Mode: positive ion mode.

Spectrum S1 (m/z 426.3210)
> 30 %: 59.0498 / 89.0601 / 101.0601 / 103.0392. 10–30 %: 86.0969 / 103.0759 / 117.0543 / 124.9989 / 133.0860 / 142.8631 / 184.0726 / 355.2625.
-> The ion is C24H44NO5+. It comes off at 307 s.
Annotated peaks: 355.2625 = C24H35O2+ loss of H9NO3 | 117.0543 = C5H9O3+ | 103.0759 = C5H11O2+ | 103.0392 = C4H7O3+ | 101.0601 = C5H9O2+ | 86.0969 = C5H12N+ | 59.0498 = C3H7O+

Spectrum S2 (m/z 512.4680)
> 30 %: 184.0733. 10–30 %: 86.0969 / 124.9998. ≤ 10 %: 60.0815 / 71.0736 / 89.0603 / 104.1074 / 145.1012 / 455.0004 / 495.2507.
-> Unassigned. It comes off at 308 s.

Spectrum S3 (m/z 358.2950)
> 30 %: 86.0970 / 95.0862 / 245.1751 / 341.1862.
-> The ion is C20H40NO4+. It comes off at 315 s.
Annotated peaks: 245.1751 = C13H25O4+ | 95.0862 = C7H11+ | 86.0970 = C5H12N+

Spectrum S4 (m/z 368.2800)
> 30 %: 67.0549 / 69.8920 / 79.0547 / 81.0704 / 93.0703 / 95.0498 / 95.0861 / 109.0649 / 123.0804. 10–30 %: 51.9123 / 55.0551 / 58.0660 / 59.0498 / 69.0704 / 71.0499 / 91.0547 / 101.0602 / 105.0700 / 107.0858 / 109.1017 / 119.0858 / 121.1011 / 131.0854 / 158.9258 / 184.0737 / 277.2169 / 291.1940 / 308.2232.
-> The ion is C21H38NO4+. It comes off at 324 s.
Annotated peaks: 308.2232 = C18H30NO3+ loss of C3H8O | 291.1940 = C18H27O3+ loss of C3H11NO | 277.2169 = C18H29O2+ loss of C3H9NO2 | 131.0854 = C10H11+ | 123.0804 = C8H11O+ | 121.1011 = C9H13+ | 119.0858 = C9H11+ | 109.1017 = C8H13+ | 109.0649 = C7H9O+ | 107.0858 = C8H11+ | 105.0700 = C8H9+ | 101.0602 = C5H9O2+ | 95.0861 = C7H11+ | 95.0498 = C6H7O+ | 93.0703 = C7H9+ | 91.0547 = C7H7+ | 81.0704 = C6H9+ | 79.0547 = C6H7+ | 71.0499 = C4H7O+ | 69.0704 = C5H9+ | 67.0549 = C5H7+ | 59.0498 = C3H7O+ | 58.0660 = C3H8N+ | 55.0551 = C4H7+

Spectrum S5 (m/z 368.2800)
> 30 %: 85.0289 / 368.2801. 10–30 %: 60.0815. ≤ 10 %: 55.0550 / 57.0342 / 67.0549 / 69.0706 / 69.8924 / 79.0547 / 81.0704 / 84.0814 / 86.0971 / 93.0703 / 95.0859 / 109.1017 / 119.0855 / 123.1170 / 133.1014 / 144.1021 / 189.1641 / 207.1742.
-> The ion is C21H38NO4+. Likely class: Fatty Acyls. It comes off at 333 s.
Annotated peaks: 368.2801 = C21H38NO4+ precursor | 95.0859 = C7H11+ | 85.0289 = C4H5O2+ | 81.0704 = C6H9+ | 67.0549 = C5H7+ | 60.0815 = C3H10N+

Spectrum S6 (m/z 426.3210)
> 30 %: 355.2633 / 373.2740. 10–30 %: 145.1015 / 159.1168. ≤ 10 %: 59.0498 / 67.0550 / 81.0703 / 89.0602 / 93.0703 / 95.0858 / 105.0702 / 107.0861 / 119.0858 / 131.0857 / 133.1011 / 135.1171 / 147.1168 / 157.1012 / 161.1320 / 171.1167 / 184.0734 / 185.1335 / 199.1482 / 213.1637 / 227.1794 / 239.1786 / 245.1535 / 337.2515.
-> [M+NH4]+ of cholic acid (C24H40O5); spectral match. C12CC(O)C3(C)C(C(C)CCC(=O)O)CCC3C1C(O)CC1CC(O)CCC12C Regioisomers cannot be ruled out by MS2. It comes off at 334 s.
Annotated peaks: 373.2740 = C24H37O3+ loss of 2 H2O + NH3 | 355.2633 = C24H35O2+ loss of H9NO3 | 337.2515 = C24H33O+ loss of H11NO4 | 227.1794 = C17H23+ | 213.1637 = C16H21+ | 199.1482 = C15H19+ | 185.1335 = C14H17+ | 171.1167 = C13H15+ | 161.1320 = C12H17+ | 159.1168 = C12H15+ | 157.1012 = C12H13+ | 147.1168 = C11H15+ | 145.1015 = C11H13+ | 133.1011 = C10H13+ | 131.0857 = C10H11+ | 119.0858 = C9H11+ | 107.0861 = C8H11+ | 105.0702 = C8H9+ | 95.0858 = C7H11+ | 93.0703 = C7H9+ | 81.0703 = C6H9+ | 67.0550 = C5H7+

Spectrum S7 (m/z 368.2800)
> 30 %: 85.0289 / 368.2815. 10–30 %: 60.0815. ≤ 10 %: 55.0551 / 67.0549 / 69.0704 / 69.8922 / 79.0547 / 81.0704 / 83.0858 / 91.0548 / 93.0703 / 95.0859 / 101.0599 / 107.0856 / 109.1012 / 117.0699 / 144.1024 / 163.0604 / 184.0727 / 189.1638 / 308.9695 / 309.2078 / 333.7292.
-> Lipid: CAR 14:2 (C21H37NO4, [M+H]+). It comes off at 335 s.
Annotated peaks: 368.2815 = C21H38NO4+ precursor | 85.0289 = C4H5O2+ | 81.0704 = C6H9+ | 67.0549 = C5H7+ | 60.0815 = C3H10N+

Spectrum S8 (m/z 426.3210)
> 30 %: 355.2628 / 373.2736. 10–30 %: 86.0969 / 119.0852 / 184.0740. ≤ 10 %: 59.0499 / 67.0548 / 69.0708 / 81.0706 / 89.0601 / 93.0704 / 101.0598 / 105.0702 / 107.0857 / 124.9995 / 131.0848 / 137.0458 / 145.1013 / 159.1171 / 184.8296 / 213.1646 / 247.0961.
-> The ion is C24H44NO5+. Likely class: Steroids and steroid derivatives. It comes off at 336 s.
Annotated peaks: 373.2736 = C24H37O3+ loss of 2 H2O + NH3 | 355.2628 = C24H35O2+ loss of H9NO3 | 213.1646 = C16H21+ | 159.1171 = C12H15+ | 145.1013 = C11H13+ | 137.0458 = C4H9O5+ | 131.0848 = C10H11+ | 119.0852 = C9H11+ | 107.0857 = C8H11+ | 105.0702 = C8H9+ | 101.0598 = C5H9O2+ | 93.0704 = C7H9+ | 81.0706 = C6H9+ | 69.0708 = C5H9+ | 67.0548 = C5H7+ | 59.0499 = C3H7O+

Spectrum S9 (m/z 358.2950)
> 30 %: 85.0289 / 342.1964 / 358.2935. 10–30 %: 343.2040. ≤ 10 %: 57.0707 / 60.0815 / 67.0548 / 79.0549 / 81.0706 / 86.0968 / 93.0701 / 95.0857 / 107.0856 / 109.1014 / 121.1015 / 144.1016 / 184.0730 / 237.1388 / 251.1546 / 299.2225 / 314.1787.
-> Lipid: CAR 13:0 (C20H39NO4, [M+H]+). It comes off at 344 s.
Annotated peaks: 358.2935 = C20H40NO4+ precursor | 299.2225 = C17H31O4+ loss of C3H9N | 85.0289 = C4H5O2+ | 81.0706 = C6H9+ | 60.0815 = C3H10N+ | 57.0707 = C4H9+

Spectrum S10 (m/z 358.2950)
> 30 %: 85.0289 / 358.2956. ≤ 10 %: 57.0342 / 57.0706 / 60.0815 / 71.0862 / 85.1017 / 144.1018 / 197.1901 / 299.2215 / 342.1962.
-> CAR 13:0, C20H39NO4, [M+H]+; acylcarnitine by its class-specific fragments. It comes off at 346 s.
Annotated peaks: 358.2956 = C20H40NO4+ precursor | 299.2215 = C17H31O4+ loss of C3H9N | 85.0289 = C4H5O2+ | 60.0815 = C3H10N+ | 57.0706 = C4H9+

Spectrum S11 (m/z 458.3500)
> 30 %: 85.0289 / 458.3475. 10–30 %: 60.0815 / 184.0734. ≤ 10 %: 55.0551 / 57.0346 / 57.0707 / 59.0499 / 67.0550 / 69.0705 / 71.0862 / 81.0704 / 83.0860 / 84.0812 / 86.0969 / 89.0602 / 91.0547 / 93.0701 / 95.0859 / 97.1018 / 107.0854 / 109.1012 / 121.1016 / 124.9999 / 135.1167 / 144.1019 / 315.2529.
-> Fragments are those of a acylcarnitine. Mass fits CAR 18:1;O2, C25H47NO6, as [M+H]+. Only the carbons, unsaturation and extra oxygens of the chain are known. It comes off at 346 s.
Annotated peaks: 458.3475 = C25H48NO6+ precursor | 315.2529 = C18H35O4+ | 144.1019 = C7H14NO2+ | 86.0969 = C5H12N+ | 85.0289 = C4H5O2+ | 83.0860 = C6H11+ | 81.0704 = C6H9+ | 60.0815 = C3H10N+

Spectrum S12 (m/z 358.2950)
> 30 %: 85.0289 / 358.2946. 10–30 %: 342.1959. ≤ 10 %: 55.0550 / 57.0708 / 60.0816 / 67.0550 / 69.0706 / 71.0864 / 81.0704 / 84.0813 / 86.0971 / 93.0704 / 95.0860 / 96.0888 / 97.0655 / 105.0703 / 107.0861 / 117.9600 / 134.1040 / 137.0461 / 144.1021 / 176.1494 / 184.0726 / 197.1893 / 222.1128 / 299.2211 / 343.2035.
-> Fragments are those of a acylcarnitine. Mass fits CAR 13:0, C20H39NO4, as [M+H]+. It comes off at 347 s.
Annotated peaks: 358.2946 = C20H40NO4+ precursor | 299.2211 = C17H31O4+ loss of C3H9N | 95.0860 = C7H11+ | 85.0289 = C4H5O2+ | 81.0704 = C6H9+ | 60.0816 = C3H10N+

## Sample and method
Organism or sample type: Papio
MS platform: Q Exactive
Preparation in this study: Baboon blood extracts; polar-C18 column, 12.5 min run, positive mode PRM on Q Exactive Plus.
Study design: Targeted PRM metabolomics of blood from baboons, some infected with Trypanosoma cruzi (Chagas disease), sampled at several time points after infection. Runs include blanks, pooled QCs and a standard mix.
Material: blood
Method: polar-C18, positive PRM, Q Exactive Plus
Title: Massive UTEP BB Pos PRM 04192019
Accession: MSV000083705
